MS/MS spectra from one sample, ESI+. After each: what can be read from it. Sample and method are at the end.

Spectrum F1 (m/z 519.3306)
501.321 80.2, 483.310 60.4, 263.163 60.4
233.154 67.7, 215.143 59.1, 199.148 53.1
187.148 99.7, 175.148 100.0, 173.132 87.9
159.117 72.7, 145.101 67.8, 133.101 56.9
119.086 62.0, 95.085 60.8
Fragment formulas: 187.148 C14H19+, 175.148 C13H19+, 173.132 C13H17+. Best ion formula, uncertain: C30H47O7+. Confidence 0.88. Eluted at 269 s.

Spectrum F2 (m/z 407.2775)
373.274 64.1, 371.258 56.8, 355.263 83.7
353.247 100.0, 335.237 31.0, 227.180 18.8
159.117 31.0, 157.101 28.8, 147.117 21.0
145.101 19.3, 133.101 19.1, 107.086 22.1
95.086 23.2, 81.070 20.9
Fragments: 371.258 C24H35O3+, 353.247 C24H33O2+, 335.237 C24H31O+, 159.117 C12H15+, 157.101 C12H13+, 95.086 C7H11+. [M+H]+ of C24H38O5; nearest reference C1CC2C3C(=O)C(O)C4CC(O)CCC4(C)C3CCC2(C)C1C(C)CCC(=O)O, or a close isomer. Eluted at 264 s.

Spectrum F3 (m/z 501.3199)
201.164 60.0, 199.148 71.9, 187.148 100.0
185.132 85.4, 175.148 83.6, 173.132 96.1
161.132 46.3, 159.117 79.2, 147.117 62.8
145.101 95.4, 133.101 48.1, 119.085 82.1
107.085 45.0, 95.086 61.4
Peaks explained: 187.148 C14H19+, 185.132 C14H17+, 175.148 C13H19+, 173.132 C13H17+, 145.101 C11H13+, 119.085 C9H11+. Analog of Bridgesigenin A (CC1(CO)CC2C3=CCC4C5(C)CCC(O)C(C)(C)C5CCC4(C)C3(C)C3CC2(CC1O)C(=O)O3); mass difference +13.9793, +O -H2. Likely C30H44O6, observed as [M+H]+. Reads as CH2 oxidized to a carbonyl. The formula is firmer than the structure. Eluted at 262 s.

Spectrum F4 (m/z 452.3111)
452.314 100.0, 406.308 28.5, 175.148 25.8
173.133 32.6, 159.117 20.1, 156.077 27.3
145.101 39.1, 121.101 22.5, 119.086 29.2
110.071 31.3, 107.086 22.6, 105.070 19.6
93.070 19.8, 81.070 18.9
Assigned ions: 173.133 C13H17+, 145.101 C11H13+. Ion C24H42N3O5+, likely [M+H]+ of C24H41N3O5; structure open. Confidence 0.76. Eluted at 263 s.
Ranked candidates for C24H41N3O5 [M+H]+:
O=C(O)CCCCCCCCCCCCCCCCC(=O)NC(Cc1cnc[nH]1)C(=O)O (in silico), p=0.13
not listed, p=0.87

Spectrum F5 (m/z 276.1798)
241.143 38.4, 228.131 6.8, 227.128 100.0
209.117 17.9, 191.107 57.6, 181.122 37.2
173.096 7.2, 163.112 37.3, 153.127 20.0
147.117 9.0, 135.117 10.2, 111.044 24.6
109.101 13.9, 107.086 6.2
Fragments: 241.143 C13H21O4+, 227.128 C12H19O4+, 191.107 C12H15O2+, 181.122 C11H17O2+, 163.112 C11H15O+, 111.044 C6H7O2+. Level 3: related to the [M+NH4]+ ion of 4-Oxododecanedioic acid, O=C(O)CCCCCCCC(=O)CCC(=O)O, with +CH2 (+14.0157 Da). Likely C13H22O5, observed as [M+NH4]+. The scaffold is a hypothesis. Eluted at 261 s.

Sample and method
Sample origin: Mus musculus
Instrument: Q Exactive
Preparation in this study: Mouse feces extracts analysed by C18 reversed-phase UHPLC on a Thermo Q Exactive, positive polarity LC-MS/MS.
Material: feces
Medium: normal chow diet
Genotype: wild type
Study: SEED - Fpr1
Keywords: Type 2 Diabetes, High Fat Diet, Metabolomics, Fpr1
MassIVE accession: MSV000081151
